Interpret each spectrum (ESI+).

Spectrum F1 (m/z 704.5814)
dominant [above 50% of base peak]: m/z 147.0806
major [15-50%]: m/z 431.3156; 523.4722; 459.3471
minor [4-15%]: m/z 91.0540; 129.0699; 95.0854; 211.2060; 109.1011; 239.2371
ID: Ion C43H78NO6+, likely [M+NH4]+ of C43H74O6; structure open. Likely class: Glycerolipids. RT 24.2 min.
Ranked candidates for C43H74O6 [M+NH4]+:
  CCCCCCCCCCCCCCCC(=O)OCC(COC(=O)CCCCCCCCCCCCC)OC(=O)CCCc1ccccc1 (in silico) (8%)
  CCCCCCCCCCCCCCCC(=O)OC(COC(=O)CCCCCCCCCCCCC)COC(=O)CCCc1ccccc1 (in silico) (5%)
  CCCCCCCCCCCCCCCC(=O)OCC(COC(=O)CCCc1ccccc1)OC(=O)CCCCCCCCCCCCC (in silico) (3%)
  none of these (84%)
Assigned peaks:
  91.0540 = C7H7+
  95.0854 = C7H11+
  109.1011 = C8H13+
  129.0699 = C10H9+
  147.0806 = C10H11O+
  211.2060 = C14H27O+
  239.2371 = C16H31O+
  431.3156 = C27H43O4+
  459.3471 = C29H47O4+
  523.4722 = C33H63O4+

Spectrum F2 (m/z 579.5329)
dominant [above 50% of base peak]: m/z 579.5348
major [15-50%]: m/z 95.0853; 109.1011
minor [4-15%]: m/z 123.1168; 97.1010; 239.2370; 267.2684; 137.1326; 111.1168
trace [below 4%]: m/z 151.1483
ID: The ion is C37H71O4+. Likely class: Glycerolipids. RT 24.2 min.
Assigned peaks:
  95.0853 = C7H11+
  97.1010 = C7H13+
  109.1011 = C8H13+
  111.1168 = C8H15+
  123.1168 = C9H15+
  137.1326 = C10H17+
  151.1483 = C11H19+
  239.2370 = C16H31O+
  267.2684 = C18H35O+
  579.5348 = C37H71O4+ precursor

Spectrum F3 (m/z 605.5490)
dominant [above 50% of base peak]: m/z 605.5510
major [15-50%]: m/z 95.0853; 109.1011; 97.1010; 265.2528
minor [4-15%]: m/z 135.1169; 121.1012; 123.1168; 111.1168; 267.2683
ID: The ion is C39H73O4+. Likely class: Glycerolipids. RT 24.2 min.
Assigned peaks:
  95.0853 = C7H11+
  97.1010 = C7H13+
  109.1011 = C8H13+
  111.1168 = C8H15+
  121.1012 = C9H13+
  123.1168 = C9H15+
  135.1169 = C10H15+
  265.2528 = C18H33O+
  267.2683 = C18H35O+
  605.5510 = C39H73O4+ precursor

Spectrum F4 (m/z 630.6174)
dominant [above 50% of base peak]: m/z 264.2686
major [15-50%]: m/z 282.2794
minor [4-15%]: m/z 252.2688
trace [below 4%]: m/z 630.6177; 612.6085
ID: Lipid: Cer 18:1;O2/24:1 (C42H81NO3, [M+H-H2O]+). RT 24.4 min.
Assigned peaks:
  252.2688 = C17H34N+
  264.2686 = C18H34N+
  282.2794 = C18H36NO+
  630.6177 = C42H80NO2+ precursor

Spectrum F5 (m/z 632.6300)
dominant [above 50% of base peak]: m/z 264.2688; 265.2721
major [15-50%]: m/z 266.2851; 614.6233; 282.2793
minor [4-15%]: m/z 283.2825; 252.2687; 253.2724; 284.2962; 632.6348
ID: [M+H-H2O]+ of Cer 18:1;O2/24:0, C42H83NO3 (rule-based lipid annotation). Double-bond positions are not determined. RT 24.4 min.
Assigned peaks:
  252.2687 = C17H34N+
  264.2688 = C18H34N+
  266.2851 = C18H36N+
  282.2793 = C18H36NO+
  284.2962 = C18H38NO+
  614.6233 = C42H80NO+ (H2O lost)
  632.6348 = C42H82NO2+ precursor

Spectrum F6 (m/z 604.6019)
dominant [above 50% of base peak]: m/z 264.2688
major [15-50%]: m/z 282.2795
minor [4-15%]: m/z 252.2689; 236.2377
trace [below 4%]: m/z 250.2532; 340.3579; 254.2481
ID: Lipid: Cer 18:1;O2/22:0 (C40H79NO3, [M+H-H2O]+). Double-bond positions are not determined. RT 24.4 min.
Assigned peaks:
  236.2377 = C16H30N+
  252.2689 = C17H34N+
  264.2688 = C18H34N+
  282.2795 = C18H36NO+

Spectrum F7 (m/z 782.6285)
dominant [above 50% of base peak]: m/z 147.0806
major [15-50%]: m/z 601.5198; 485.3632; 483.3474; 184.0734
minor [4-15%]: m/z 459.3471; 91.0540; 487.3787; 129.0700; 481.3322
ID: Ion C49H84NO6+, likely [M+NH4]+ of C49H80O6; structure open. Likely class: Glycerolipids. RT 24.6 min.
Ranked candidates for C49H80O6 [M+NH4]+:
  CCCCCC=CCC=CCCCCCCCC(=O)OC(COC(=O)CCCCCCCC=CCCCCCCCC)COC(=O)CCCc1ccccc1 (in silico) (12%)
  CCCCCC=CCC=CCCCCCCCC(=O)OCC(COC(=O)CCCCCCCC=CCCCCCCCC)OC(=O)CCCc1ccccc1 (in silico) (3%)
  none of these (85%)
Assigned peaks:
  91.0540 = C7H7+
  129.0700 = C10H9+
  147.0806 = C10H11O+
  184.0734 = C9H12O4+•
  459.3471 = C29H47O4+
  481.3322 = C31H45O4+
  483.3474 = C31H47O4+
  485.3632 = C31H49O4+
  487.3787 = C31H51O4+
  601.5198 = C39H69O4+

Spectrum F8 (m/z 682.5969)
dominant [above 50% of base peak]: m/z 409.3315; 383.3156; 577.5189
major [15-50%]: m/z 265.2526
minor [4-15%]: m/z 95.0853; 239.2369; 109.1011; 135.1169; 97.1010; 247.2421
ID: Level 3: TG 38:1 | C41H76O6 | [M+NH4]+. RT 24.7 min.
Assigned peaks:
  95.0853 = C7H11+
  97.1010 = C7H13+
  109.1011 = C8H13+
  135.1169 = C10H15+
  239.2369 = C16H31O+
  247.2421 = C18H31+
  265.2526 = C18H33O+
  383.3156 = C23H43O4+
  409.3315 = C25H45O4+
  577.5189 = C37H69O4+

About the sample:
Sample origin: Homo sapiens
Acquired on: LTQ Velos ETD
Study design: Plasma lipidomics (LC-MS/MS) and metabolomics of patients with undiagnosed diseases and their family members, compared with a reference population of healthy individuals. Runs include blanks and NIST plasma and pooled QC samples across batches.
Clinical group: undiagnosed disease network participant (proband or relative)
Material: blood plasma
Method: LC-MS/MS lipidomics, positive mode
Study: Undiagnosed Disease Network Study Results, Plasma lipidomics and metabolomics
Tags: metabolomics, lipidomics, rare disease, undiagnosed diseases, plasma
